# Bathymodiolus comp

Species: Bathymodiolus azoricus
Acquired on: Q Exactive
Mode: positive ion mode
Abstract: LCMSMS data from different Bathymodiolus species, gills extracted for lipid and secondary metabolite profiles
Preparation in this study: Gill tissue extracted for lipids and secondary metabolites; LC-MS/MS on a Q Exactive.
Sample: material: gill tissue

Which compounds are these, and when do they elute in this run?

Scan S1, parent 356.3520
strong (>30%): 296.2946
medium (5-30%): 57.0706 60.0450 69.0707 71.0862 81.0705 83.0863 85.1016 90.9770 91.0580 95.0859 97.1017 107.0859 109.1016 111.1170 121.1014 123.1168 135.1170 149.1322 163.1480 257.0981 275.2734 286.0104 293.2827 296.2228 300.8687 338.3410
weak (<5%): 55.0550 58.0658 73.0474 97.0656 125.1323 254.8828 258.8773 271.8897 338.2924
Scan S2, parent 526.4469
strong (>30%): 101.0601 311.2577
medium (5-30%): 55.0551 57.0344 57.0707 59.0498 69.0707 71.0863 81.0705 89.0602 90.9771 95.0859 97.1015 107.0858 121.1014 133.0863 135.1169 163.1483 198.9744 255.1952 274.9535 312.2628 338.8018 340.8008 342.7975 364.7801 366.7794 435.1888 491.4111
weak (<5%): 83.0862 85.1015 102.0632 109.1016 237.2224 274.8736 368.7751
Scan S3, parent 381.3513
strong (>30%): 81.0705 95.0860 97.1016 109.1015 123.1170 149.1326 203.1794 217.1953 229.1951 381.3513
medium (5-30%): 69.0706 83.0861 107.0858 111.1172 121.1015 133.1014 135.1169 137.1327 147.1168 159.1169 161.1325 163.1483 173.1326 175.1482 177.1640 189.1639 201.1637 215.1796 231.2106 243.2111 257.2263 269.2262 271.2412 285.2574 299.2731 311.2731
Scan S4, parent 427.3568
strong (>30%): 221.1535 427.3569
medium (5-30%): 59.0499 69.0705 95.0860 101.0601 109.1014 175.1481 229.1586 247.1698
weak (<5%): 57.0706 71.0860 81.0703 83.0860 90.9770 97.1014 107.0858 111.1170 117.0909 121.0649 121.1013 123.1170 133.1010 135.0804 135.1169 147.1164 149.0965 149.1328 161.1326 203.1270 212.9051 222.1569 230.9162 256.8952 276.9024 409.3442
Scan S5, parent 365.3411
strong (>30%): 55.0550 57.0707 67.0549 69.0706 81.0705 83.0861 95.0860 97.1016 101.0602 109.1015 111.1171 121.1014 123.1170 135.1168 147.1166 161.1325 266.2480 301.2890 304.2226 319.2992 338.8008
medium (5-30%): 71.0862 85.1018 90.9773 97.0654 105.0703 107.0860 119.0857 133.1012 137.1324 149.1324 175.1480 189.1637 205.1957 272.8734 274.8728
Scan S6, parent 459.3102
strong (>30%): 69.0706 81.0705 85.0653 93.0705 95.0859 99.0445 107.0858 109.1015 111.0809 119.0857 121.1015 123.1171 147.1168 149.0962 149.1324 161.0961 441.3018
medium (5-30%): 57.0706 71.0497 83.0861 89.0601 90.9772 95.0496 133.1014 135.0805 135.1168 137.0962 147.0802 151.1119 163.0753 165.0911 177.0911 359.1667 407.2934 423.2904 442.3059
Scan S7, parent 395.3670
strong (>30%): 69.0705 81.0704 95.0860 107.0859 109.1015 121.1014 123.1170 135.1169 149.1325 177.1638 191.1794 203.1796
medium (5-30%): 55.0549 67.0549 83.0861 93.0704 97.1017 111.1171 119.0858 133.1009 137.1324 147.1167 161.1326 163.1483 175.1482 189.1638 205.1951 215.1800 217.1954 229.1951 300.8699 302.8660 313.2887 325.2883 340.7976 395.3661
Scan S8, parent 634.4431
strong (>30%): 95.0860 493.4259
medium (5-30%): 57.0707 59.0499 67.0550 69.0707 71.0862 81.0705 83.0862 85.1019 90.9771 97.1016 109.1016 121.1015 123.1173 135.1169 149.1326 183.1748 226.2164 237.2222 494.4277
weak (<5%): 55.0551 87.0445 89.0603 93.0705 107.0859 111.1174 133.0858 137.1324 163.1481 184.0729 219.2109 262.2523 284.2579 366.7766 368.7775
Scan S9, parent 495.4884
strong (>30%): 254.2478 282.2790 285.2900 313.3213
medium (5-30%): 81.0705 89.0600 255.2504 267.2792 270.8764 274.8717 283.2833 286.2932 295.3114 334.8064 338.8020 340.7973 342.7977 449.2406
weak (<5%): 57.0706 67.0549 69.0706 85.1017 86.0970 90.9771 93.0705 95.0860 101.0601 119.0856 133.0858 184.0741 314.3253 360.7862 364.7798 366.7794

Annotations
S1 (356.3520): The ion is C22H46NO2+. Confidence 0.99. It comes off at 49.9 min.
Fragment ions: 55.0550: C4H7+; 57.0706: C4H9+; 60.0450: C2H6NO+; 69.0707: C5H9+; 71.0862: C5H11+; 81.0705: C6H9+; 83.0863: C6H11+; 85.1016: C6H13+; 95.0859: C7H11+; 97.1017: C7H13+; 107.0859: C8H11+; 109.1016: C8H13+; 111.1170: C8H15+; 121.1014: C9H13+; 123.1168: C9H15+; 135.1170: C10H15+; 149.1322: C11H17+; 163.1480: C12H19+; 275.2734: C20H35+ loss of C2H11NO2; 296.2946: C19H38NO+ loss of C3H8O
S2 (526.4469): Fragments are those of a diacylglycerol. Mass fits DG 12:1_16:1, C31H56O5, as [M+NH4]+. Double-bond positions are not determined. It comes off at 49.1 min.
Fragment ions: 55.0551: C4H7+; 57.0344: C3H5O+; 57.0707: C4H9+; 59.0498: C3H7O+; 69.0707: C5H9+; 71.0863: C5H11+; 81.0705: C6H9+; 83.0862: C6H11+; 85.1015: C6H13+; 95.0859: C7H11+; 97.1015: C7H13+; 101.0601: C5H9O2+; 107.0858: C8H11+; 109.1016: C8H13+; 121.1014: C9H13+; 135.1169: C10H15+; 163.1483: C12H19+; 237.2224: C16H29O+; 491.4111: C31H55O4+ loss of H2O + NH3
S3 (381.3513): The ion is C28H45+. Class: Steroids and steroid derivatives. It comes off at 49.9 min.
Fragment ions: 69.0706: C5H9+; 81.0705: C6H9+; 83.0861: C6H11+; 95.0860: C7H11+; 97.1016: C7H13+; 107.0858: C8H11+; 109.1015: C8H13+; 111.1172: C8H15+; 121.1015: C9H13+; 123.1170: C9H15+; 133.1014: C10H13+; 135.1169: C10H15+; 137.1327: C10H17+; 147.1168: C11H15+; 149.1326: C11H17+; 159.1169: C12H15+; 161.1325: C12H17+; 163.1483: C12H19+; 173.1326: C13H17+; 175.1482: C13H19+; 177.1640: C13H21+; 189.1639: C14H21+; 201.1637: C15H21+; 203.1794: C15H23+; 215.1796: C16H23+; 217.1953: C16H25+; 229.1951: C17H25+; 231.2106: C17H27+; 243.2111: C18H27+; 257.2263: C19H29+; 269.2262: C20H29+; 299.2731: C22H35+ loss of C6H10; 311.2731: C23H35+ loss of C5H10; 381.3513: C28H45+ precursor
S4 (427.3568): The ion is C29H47O2+. It comes off at 51.8 min.
Fragment ions: 57.0706: C4H9+; 59.0499: C3H7O+; 69.0705: C5H9+; 71.0860: C5H11+; 81.0703: C6H9+; 95.0860: C7H11+; 97.1014: C7H13+; 101.0601: C5H9O2+; 107.0858: C8H11+; 109.1014: C8H13+; 111.1170: C8H15+; 121.0649: C8H9O+; 121.1013: C9H13+; 123.1170: C9H15+; 147.1164: C11H15+; 149.0965: C10H13O+; 149.1328: C11H17+; 175.1481: C13H19+; 221.1535: C14H21O2+; 229.1586: C16H21O+; 247.1698: C16H23O2+; 427.3569: C29H47O2+ precursor
S5 (365.3411): The ion is C24H45O2+. It comes off at 52.4 min.
Fragment ions: 55.0550: C4H7+; 57.0707: C4H9+; 67.0549: C5H7+; 69.0706: C5H9+; 71.0862: C5H11+; 81.0705: C6H9+; 83.0861: C6H11+; 85.1018: C6H13+; 95.0860: C7H11+; 97.0654: C6H9O+; 97.1016: C7H13+; 101.0602: C5H9O2+; 105.0703: C8H9+; 107.0860: C8H11+; 109.1015: C8H13+; 111.1171: C8H15+; 119.0857: C9H11+; 121.1014: C9H13+; 123.1170: C9H15+; 133.1012: C10H13+; 135.1168: C10H15+; 137.1324: C10H17+; 147.1166: C11H15+; 149.1324: C11H17+; 161.1325: C12H17+; 175.1480: C13H19+; 189.1637: C14H21+; 205.1957: C15H25+; 301.2890: C22H37+ loss of C2H8O2
S6 (459.3102): The ion is C28H43O5+. It comes off at 49.9 min.
Fragment ions: 57.0706: C4H9+; 69.0706: C5H9+; 71.0497: C4H7O+; 81.0705: C6H9+; 83.0861: C6H11+; 85.0653: C5H9O+; 93.0705: C7H9+; 95.0496: C6H7O+; 95.0859: C7H11+; 99.0445: C5H7O2+; 107.0858: C8H11+; 109.1015: C8H13+; 111.0809: C7H11O+; 119.0857: C9H11+; 121.1015: C9H13+; 123.1171: C9H15+; 133.1014: C10H13+; 135.0805: C9H11O+; 135.1168: C10H15+; 137.0962: C9H13O+; 147.0802: C10H11O+; 147.1168: C11H15+; 149.0962: C10H13O+; 149.1324: C11H17+; 151.1119: C10H15O+; 161.0961: C11H13O+; 163.0753: C10H11O2+; 165.0911: C10H13O2+; 177.0911: C11H13O2+; 423.2904: C28H39O3+ loss of 2 H2O; 441.3018: C28H41O4+ loss of H2O
S7 (395.3670): The ion is C29H47+. Class: Steroids and steroid derivatives. Confidence 0.99. It comes off at 51.8 min.
Fragment ions: 55.0549: C4H7+; 67.0549: C5H7+; 69.0705: C5H9+; 81.0704: C6H9+; 83.0861: C6H11+; 93.0704: C7H9+; 95.0860: C7H11+; 97.1017: C7H13+; 107.0859: C8H11+; 109.1015: C8H13+; 111.1171: C8H15+; 119.0858: C9H11+; 121.1014: C9H13+; 123.1170: C9H15+; 133.1009: C10H13+; 135.1169: C10H15+; 137.1324: C10H17+; 147.1167: C11H15+; 149.1325: C11H17+; 161.1326: C12H17+; 163.1483: C12H19+; 175.1482: C13H19+; 177.1638: C13H21+; 189.1638: C14H21+; 191.1794: C14H23+; 203.1796: C15H23+; 205.1951: C15H25+; 215.1800: C16H23+; 217.1954: C16H25+; 229.1951: C17H25+; 313.2887: C23H37+ loss of C6H10; 395.3661: C29H47+ precursor
S8 (634.4431): phosphatidylethanolamine; PE 28:1; C33H64NO8P; [M+H]+. Only the total of carbons and double bonds is known. It comes off at 50.1 min.
Fragment ions: 57.0707: C4H9+; 59.0499: C3H7O+; 67.0550: C5H7+; 69.0707: C5H9+; 71.0862: C5H11+; 81.0705: C6H9+; 83.0862: C6H11+; 85.1019: C6H13+; 95.0860: C7H11+; 97.1016: C7H13+; 109.1016: C8H13+; 121.1015: C9H13+; 123.1173: C9H15+; 135.1169: C10H15+; 149.1326: C11H17+; 183.1748: C12H23O+; 226.2164: C14H28NO+; 237.2222: C16H29O+; 493.4259: C31H57O4+
S9 (495.4884): C31H63N2O2+; most likely C31H62N2O2 as [M+H]+. No structure assigned. Class: Fatty Acyls. Confidence 0.93. It comes off at 46.4 min.
Fragment ions: 69.0706: C5H9+; 81.0705: C6H9+; 95.0860: C7H11+; 254.2478: C16H32NO+; 282.2790: C18H36NO+; 285.2900: C17H37N2O+; 295.3114: C19H39N2+; 313.3213: C19H41N2O+
Structure candidates for C31H62N2O2 [M+H]+, most likely first: CCCCCCCCCCCCCC(=O)N(C)CCCN(C)C(=O)CCCCCCCCCCC (in silico), p=16%; something else, p=84%
